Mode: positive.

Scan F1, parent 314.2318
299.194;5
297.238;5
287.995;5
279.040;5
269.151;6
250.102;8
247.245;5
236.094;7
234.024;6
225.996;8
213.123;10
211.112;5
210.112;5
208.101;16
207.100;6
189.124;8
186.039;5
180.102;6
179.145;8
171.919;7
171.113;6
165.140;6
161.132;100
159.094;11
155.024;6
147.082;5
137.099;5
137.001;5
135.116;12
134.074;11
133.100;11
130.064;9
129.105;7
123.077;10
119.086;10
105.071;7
Composition C17H32NO4+; not identified further. Estimated probability 0.98. Eluted at 2.0 min.
Peak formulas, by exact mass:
  119.086 = C9H11+
  130.064 = C9H8N+
  133.100 = C10H13+
  135.116 = C10H15+
  161.132 = C12H17+

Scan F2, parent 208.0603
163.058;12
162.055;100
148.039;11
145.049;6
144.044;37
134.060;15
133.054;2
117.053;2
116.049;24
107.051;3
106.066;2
Likely formula C10H9NO4 ([M+H]+, ion C10H10NO4+). Likely class: Indoles and derivatives. Estimated probability 1.00. Eluted at 2.1 min.
Ranked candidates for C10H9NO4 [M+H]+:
  2-(7-hydroxy-2-oxo-1,3-dihydroindol-3-yl)acetic acid, O=C(O)CC1C(=O)Nc2c(O)cccc21 0.14
  2-(6-hydroxy-2-oxo-1,3-dihydroindol-3-yl)acetic acid, O=C(O)CC1C(=O)Nc2cc(O)ccc21 0.05
  2-(5-hydroxy-2-oxo-1,3-dihydroindol-3-yl)acetic acid, O=C(O)CC1C(=O)Nc2ccc(O)cc21 (in silico) 0.03
  not listed 0.78
Peak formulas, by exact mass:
  116.049 = C8H6N+ loss of C2H4O4
  134.060 = C8H8NO+ loss of C2H2O3
  144.044 = C9H6NO+ loss of CH2O2 + H2O
  148.039 = C8H6NO2+ loss of C2H4O2
  162.055 = C9H8NO2+ loss of CH2O2

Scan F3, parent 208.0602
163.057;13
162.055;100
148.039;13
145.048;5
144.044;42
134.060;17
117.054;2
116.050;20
Likely formula C10H9NO4 ([M+H]+, ion C10H10NO4+). Likely class: Indoles and derivatives. Estimated probability 1.00. Eluted at 2.1 min.
Ranked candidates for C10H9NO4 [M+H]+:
  2-(7-hydroxy-2-oxo-1,3-dihydroindol-3-yl)acetic acid, O=C(O)CC1C(=O)Nc2c(O)cccc21 0.14
  2-(6-hydroxy-2-oxo-1,3-dihydroindol-3-yl)acetic acid, O=C(O)CC1C(=O)Nc2cc(O)ccc21 0.05
  2-(5-hydroxy-2-oxo-1,3-dihydroindol-3-yl)acetic acid, O=C(O)CC1C(=O)Nc2ccc(O)cc21 (in silico) 0.03
  not listed 0.78
Peak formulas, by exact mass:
  116.050 = C8H6N+ loss of C2H4O4
  134.060 = C8H8NO+ loss of C2H2O3
  144.044 = C9H6NO+ loss of CH2O2 + H2O
  148.039 = C8H6NO2+ loss of C2H4O2
  162.055 = C9H8NO2+ loss of CH2O2

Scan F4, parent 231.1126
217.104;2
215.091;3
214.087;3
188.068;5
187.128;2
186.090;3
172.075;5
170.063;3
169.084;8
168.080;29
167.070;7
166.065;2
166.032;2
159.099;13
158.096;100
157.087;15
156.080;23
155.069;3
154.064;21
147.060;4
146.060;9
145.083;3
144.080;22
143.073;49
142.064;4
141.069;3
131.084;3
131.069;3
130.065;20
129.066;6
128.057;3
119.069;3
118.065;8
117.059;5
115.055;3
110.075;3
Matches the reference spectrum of Tetrahydroharman-3-carboxylic acid. Formula C13H14N2O2, ion [M+H]+, structure CC1NC(C(=O)O)Cc2c1[nH]c1ccccc21. Compound class: Harmala alkaloids. Eluted at 2.3 min.
Peak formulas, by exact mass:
  118.065 = C8H8N+
  129.066 = C5H9N2O2+
  130.065 = C9H8N+ indolylmethyl (quinolinium)
  141.069 = C11H9+ loss of C2H6N2O2
  142.064 = C10H8N+ loss of C3H7NO2
  143.073 = C10H9N+•
  144.080 = C10H10N+ loss of C3H5NO2
  146.060 = C9H8NO+ loss of C4H7NO
  156.080 = C11H10N+ loss of C2H5NO2
  157.087 = C11H11N+•
  158.096 = C11H12N+ loss of C2H3NO2
  168.080 = C12H10N+ loss of CH5NO2

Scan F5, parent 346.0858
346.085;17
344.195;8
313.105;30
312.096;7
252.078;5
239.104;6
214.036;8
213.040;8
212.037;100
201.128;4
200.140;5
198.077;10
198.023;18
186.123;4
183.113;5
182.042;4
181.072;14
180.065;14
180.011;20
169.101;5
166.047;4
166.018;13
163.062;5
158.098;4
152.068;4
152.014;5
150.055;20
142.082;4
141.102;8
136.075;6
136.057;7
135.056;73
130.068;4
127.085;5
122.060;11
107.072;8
Likely formula C16H15N3O4S ([M+H]+, ion C16H16N3O4S+). Likely class: Benzimidazoles. Estimated probability 0.95. Eluted at 2.5 min.
Ranked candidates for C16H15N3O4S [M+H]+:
  COc1c(C(=O)O)cnc(CSc2nc3ccc(O)cc3[nH]2)c1C (in silico) 0.19
  not listed 0.81
Peak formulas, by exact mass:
  122.060 = C7H8NO+
  135.056 = C7H7N2O+
  136.075 = C8H10NO+
  150.055 = C8H8NO2+
  166.018 = C7H6N2OS+•
  169.101 = C13H13+
  180.011 = C8H6NO2S+
  180.065 = C9H10NO3+
  181.072 = C9H11NO3+•
  212.037 = C9H10NO3S+
  312.096 = C16H14N3O4+ loss of H2S
  313.105 = C16H15N3O4+•
  346.085 = precursor

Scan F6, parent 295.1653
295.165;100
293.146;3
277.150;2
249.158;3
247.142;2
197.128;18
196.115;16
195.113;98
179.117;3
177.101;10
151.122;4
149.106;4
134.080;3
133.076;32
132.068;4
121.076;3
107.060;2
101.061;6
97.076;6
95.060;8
Composition C15H23N2O4+; not identified further. Estimated probability 0.99. Eluted at 2.5 min.
Peak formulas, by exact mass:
  95.060 = C5H7N2+
  97.076 = C5H9N2+
  133.076 = C8H9N2+
  177.101 = C10H13N2O+
  195.113 = C10H15N2O2+
  197.128 = C10H17N2O2+ loss of C5H6O2
  295.165 = precursor

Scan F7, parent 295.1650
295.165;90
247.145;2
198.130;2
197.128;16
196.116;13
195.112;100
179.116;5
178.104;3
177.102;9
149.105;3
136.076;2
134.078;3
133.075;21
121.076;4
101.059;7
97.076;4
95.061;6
Composition C15H23N2O4+; not identified further. Estimated probability 0.99. Eluted at 2.6 min.
Peak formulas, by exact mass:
  97.076 = C5H9N2+
  101.059 = C5H9O2+
  133.075 = C8H9N2+
  177.102 = C10H13N2O+
  195.112 = C10H15N2O2+
  197.128 = C10H17N2O2+ loss of C5H6O2
  295.165 = precursor

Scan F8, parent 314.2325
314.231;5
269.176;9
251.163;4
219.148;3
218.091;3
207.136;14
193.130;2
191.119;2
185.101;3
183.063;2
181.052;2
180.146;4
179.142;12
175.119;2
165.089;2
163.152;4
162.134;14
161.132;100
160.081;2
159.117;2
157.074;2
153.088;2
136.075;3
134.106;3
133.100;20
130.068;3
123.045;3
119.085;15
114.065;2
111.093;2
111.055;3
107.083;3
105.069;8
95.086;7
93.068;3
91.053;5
Composition C17H32NO4+; not identified further. Estimated probability 0.91. Eluted at 2.6 min.
Peak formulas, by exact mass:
  91.053 = C7H7+
  95.086 = C7H11+
  105.069 = C8H9+
  119.085 = C9H11+
  133.100 = C10H13+
  161.132 = C12H17+
  179.142 = C12H19O+
  314.231 = precursor

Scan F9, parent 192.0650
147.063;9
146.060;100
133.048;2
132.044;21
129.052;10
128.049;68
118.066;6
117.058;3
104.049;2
C10H9NO3, seen as [M+H]+. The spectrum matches (2-oxo-2,3-dihydro-1H-indol-3-yl)acetic acid, O=C(O)CC1C(O)=Nc2ccccc21 (MSI level 2). Could also be 2-oxo-1,2,3,4-tetrahydroquinoline-4-carboxylic acid (O=C1CC(C(=O)O)c2ccccc2N1). Class: Organoheterocyclic compounds / Indoles and derivatives. Eluted at 2.9 min.
Peak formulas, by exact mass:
  104.049 = C7H6N+ loss of C3H4O3
  118.066 = C8H8N+ loss of C2H2O3
  128.049 = C9H6N+ loss of CH2O2 + H2O
  132.044 = C8H6NO+ loss of C2H4O2
  146.060 = C9H8NO+ loss of CH2O2

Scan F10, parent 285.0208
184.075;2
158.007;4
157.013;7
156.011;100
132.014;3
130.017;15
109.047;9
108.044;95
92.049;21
C10H9ClN4O2S, seen as [M+H]+; assigned to Sulfachloropyridazine, Nc1ccc(S(=O)(=O)Nc2ccc(Cl)nn2)cc1. Likely class: Benzene and substituted derivatives. Estimated probability 0.90. Eluted at 3.5 min.
Ranked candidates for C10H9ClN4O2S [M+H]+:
  Sulfachloropyridazine, Nc1ccc(S(=O)(=O)Nc2ccc(Cl)nn2)cc1 0.90
  Sulfaclozine, Nc1ccc(S(=O)(=O)Nc2cncc(Cl)n2)cc1 0.04
  not listed 0.06
Peak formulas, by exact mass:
  92.049 = C6H6N+ (*c1ccc(N)cc1)
  108.044 = C6H6NO+
  130.017 = C4H5ClN3+ (*Nc1ccc(Cl)nn1)
  156.011 = C6H6NO2S+ (*S(=O)(=O)c1ccc(N)cc1)

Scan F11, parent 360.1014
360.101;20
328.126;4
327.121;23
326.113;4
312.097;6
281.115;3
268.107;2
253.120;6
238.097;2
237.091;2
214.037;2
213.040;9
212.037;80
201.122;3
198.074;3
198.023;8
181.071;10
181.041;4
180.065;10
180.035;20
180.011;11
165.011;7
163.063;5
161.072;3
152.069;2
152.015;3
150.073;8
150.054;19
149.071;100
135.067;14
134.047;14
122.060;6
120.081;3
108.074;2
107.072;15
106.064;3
Neutral formula C17H17N3O4S ([M+H]+); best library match Omeprazole sulfide 5-carboxylic acid, SMILES COc1ccc2[nH]c(SCc3ncc(C(=O)O)c(OC)c3C)nc2c1. Regioisomers cannot be ruled out by MS2. Eluted at 3.6 min.
Peak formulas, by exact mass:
  107.072 = C7H9N+•
  122.060 = C7H8NO+
  134.047 = C7H6N2O+•
  135.067 = C8H9NO+•
  149.071 = C8H9N2O+ (*c1nc2cc(OC)ccc2[nH]1)
  150.054 = C8H8NO2+
  165.011 = C7H5N2OS+
  180.035 = C8H8N2OS+•
  180.065 = C9H10NO3+ (*Cc1ncc(C(=O)O)c(OC)c1C)
  212.037 = C9H10NO3S+ (*SCc1ncc(C(=O)O)c(OC)c1C)
  268.107 = C15H14N3O2+ loss of C2H4O2S
  312.097 = C16H14N3O4+ loss of CH4S
  326.113 = C17H16N3O4+ loss of H2S
  327.121 = C17H17N3O4+•
  360.101 = precursor

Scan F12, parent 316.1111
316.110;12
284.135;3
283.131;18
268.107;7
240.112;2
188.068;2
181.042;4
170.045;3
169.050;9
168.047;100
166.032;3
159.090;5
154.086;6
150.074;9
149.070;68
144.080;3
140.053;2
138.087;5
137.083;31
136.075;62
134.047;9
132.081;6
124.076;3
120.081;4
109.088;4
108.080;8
[M+H]+ of Omeprazole 4-desmethylthioether (C16H17N3O2S); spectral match. COc1ccc2[nH]c(SCc3[nH]cc(C)c(=O)c3C)nc2c1. (Benzimidazoles). Eluted at 3.7 min.
Peak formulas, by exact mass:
  108.080 = C7H10N+
  124.076 = C7H10NO+ (*c1[nH]cc(C)c(=O)c1C)
  136.075 = C8H10NO+ (*Cc1[nH]cc(C)c(=O)c1C)
  137.083 = C8H11NO+•
  140.053 = C7H10NS+
  149.070 = C8H9N2O+ (*c1nc2cc(OC)ccc2[nH]1)
  166.032 = C8H8NOS+
  168.047 = C8H10NOS+ (*SCc1[nH]cc(C)c(=O)c1C)
  181.042 = C8H9N2OS+ (*Sc1nc2cc(OC)ccc2[nH]1)
  240.112 = C14H14N3O+ loss of C2H4OS
  268.107 = C15H14N3O2+ loss of CH4S
  283.131 = C16H17N3O2+•
  316.110 = precursor

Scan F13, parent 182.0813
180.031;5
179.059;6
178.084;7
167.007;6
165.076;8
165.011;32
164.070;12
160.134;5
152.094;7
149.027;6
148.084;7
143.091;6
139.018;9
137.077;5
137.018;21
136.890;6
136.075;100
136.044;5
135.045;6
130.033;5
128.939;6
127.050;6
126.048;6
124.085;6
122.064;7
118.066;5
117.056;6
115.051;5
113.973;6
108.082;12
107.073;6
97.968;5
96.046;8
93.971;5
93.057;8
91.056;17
Composition C9H12NO3+; not identified further. Estimated probability 1.00. Eluted at 3.7 min.
Peak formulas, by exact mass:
  135.045 = C8H7O2+ loss of CH5NO
  136.075 = C8H10NO+ loss of CH2O2
  164.070 = C9H10NO2+ loss of H2O

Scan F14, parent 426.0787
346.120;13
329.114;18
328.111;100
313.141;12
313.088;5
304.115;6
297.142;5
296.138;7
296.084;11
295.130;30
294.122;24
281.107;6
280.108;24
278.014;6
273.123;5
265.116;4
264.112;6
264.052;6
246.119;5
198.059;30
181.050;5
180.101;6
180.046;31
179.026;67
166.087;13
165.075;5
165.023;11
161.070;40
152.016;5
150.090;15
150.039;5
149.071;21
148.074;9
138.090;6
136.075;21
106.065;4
Likely formula C17H19N3O6S2 ([M+H]+, ion C17H20N3O6S2+). Likely class: Benzimidazoles. Estimated probability 0.92. Eluted at 3.9 min.
Peak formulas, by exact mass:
  106.065 = C7H8N+
  136.075 = C8H10NO+
  149.071 = C8H9N2O+
  150.090 = C9H12NO+
  152.016 = C7H6NOS+
  161.070 = C9H9N2O+
  165.075 = C6H13O5+
  179.026 = C8H7N2OS+
  198.059 = C9H12NO2S+
  264.052 = C13H14NOS2+
  264.112 = C16H14N3O+
  273.123 = C15H17N2O3+
  278.014 = C9H12NO5S2+
  280.108 = C16H14N3O2+
  296.084 = C16H14N3OS+
  313.141 = C17H19N3O3+•
  328.111 = C17H18N3O2S+ loss of H2O4S
  346.120 = C17H20N3O3S+ loss of SO3

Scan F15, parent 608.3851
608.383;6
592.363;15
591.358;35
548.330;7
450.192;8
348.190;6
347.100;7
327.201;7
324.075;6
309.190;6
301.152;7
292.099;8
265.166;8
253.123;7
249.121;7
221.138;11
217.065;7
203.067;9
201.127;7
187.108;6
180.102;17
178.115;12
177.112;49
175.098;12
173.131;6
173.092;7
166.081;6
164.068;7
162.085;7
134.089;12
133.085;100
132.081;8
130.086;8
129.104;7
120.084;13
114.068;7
C26H54O14, seen as [M+NH4]+; assigned to HO-PEG13-OH, OCCOCCOCCOCCOCCOCCOCCOCCOCCOCCOCCOCCOCCO. Likely class: Organooxygen compounds. Estimated probability 1.00. Eluted at 4.1 min.
Ranked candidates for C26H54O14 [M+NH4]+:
  HO-PEG13-OH, OCCOCCOCCOCCOCCOCCOCCOCCOCCOCCOCCOCCOCCO 1.00
  not listed 0.00
Peak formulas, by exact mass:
  133.085 = C6H13O3+ (*CCOCCOCCO)
  175.098 = C11H13NO+•
  177.112 = C8H17O4+ (*CCOCCOCCOCCO)
  201.127 = C14H17O+
  217.065 = C16H9O+
  221.138 = C10H21O5+ (*CCOCCOCCOCCOCCO)
  253.123 = C17H17O2+
  309.190 = C14H29O7+ (*CCOCCOCCOCCOCCOCCOCCO)
  327.201 = C14H31O8+ (*OCCOCCOCCOCCOCCOCCOCCO)
  591.358 = C26H55O14+ loss of NH3
  608.383 = precursor

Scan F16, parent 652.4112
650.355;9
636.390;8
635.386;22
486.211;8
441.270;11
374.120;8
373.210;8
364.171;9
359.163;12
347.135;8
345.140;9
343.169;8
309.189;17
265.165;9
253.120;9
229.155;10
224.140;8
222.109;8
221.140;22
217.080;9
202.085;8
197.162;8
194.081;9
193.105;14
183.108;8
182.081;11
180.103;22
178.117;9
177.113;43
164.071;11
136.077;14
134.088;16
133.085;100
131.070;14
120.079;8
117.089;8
Composition C28H62NO15+; not identified further. Likely class: Organooxygen compounds. Estimated probability 0.95. Eluted at 4.2 min.
Peak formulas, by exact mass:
  131.070 = C6H11O3+
  133.085 = C6H13O3+
  164.071 = C9H10NO2+
  177.113 = C8H17O4+
  182.081 = C9H12NO3+
  194.081 = C10H12NO3+
  202.085 = C12H12NO2+
  221.140 = C13H19NO2+•
  309.189 = C14H29O7+
  343.169 = C24H23O2+

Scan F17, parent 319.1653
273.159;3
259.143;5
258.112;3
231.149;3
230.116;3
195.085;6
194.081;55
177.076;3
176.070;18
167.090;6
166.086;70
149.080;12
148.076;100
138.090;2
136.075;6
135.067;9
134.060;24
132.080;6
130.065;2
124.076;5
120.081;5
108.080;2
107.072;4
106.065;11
Likely formula C17H22N2O4 ([M+H]+, ion C17H23N2O4+). Estimated probability 0.88. Eluted at 4.8 min.
Peak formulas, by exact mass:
  106.065 = C7H8N+
  120.081 = C8H10N+
  124.076 = C7H10NO+
  132.080 = C9H10N+
  134.060 = C8H8NO+
  136.075 = C8H10NO+
  148.076 = C9H10NO+
  166.086 = C9H12NO2+
  176.070 = C10H10NO2+
  194.081 = C10H12NO3+
  259.143 = C15H19N2O2+ loss of C2H4O2

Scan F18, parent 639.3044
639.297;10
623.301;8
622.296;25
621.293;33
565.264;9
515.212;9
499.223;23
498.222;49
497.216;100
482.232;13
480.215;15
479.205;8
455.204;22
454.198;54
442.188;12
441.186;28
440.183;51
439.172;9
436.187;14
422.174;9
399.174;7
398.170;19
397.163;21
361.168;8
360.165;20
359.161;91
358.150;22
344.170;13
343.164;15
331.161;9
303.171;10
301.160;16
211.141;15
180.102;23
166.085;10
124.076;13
Likely formula C33H42N4O9 ([M+H]+, ion C33H43N4O9+). Likely class: Tetrapyrroles and derivatives. Estimated probability 0.95. Eluted at 5.1 min.
Peak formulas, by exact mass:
  124.076 = C7H10NO+
  166.085 = C7H10N4O+•
  301.160 = C10H25N2O8+
  303.171 = C17H23N2O3+
  343.164 = C19H23N2O4+
  344.170 = C16H26NO7+
  358.150 = C16H24NO8+
  359.161 = C19H23N2O5+
  397.163 = C23H25O6+
  398.170 = C21H24N3O5+
  440.183 = C25H28O7+•
  441.186 = C20H29N2O9+
  454.198 = C26H30O7+•
  479.205 = C28H31O7+
  480.215 = C31H30NO4+
  482.232 = C31H32NO4+
  497.216 = C28H33O8+
  498.222 = C26H32N3O7+
  515.212 = C25H31N4O8+
  565.264 = C30H37N4O7+ loss of C3H6O2
  622.296 = C33H42N4O8+•
  639.297 = precursor

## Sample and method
The study covers: Homo sapiens, Rattus norvegicus
Mass spectrometer: maXis
Preparation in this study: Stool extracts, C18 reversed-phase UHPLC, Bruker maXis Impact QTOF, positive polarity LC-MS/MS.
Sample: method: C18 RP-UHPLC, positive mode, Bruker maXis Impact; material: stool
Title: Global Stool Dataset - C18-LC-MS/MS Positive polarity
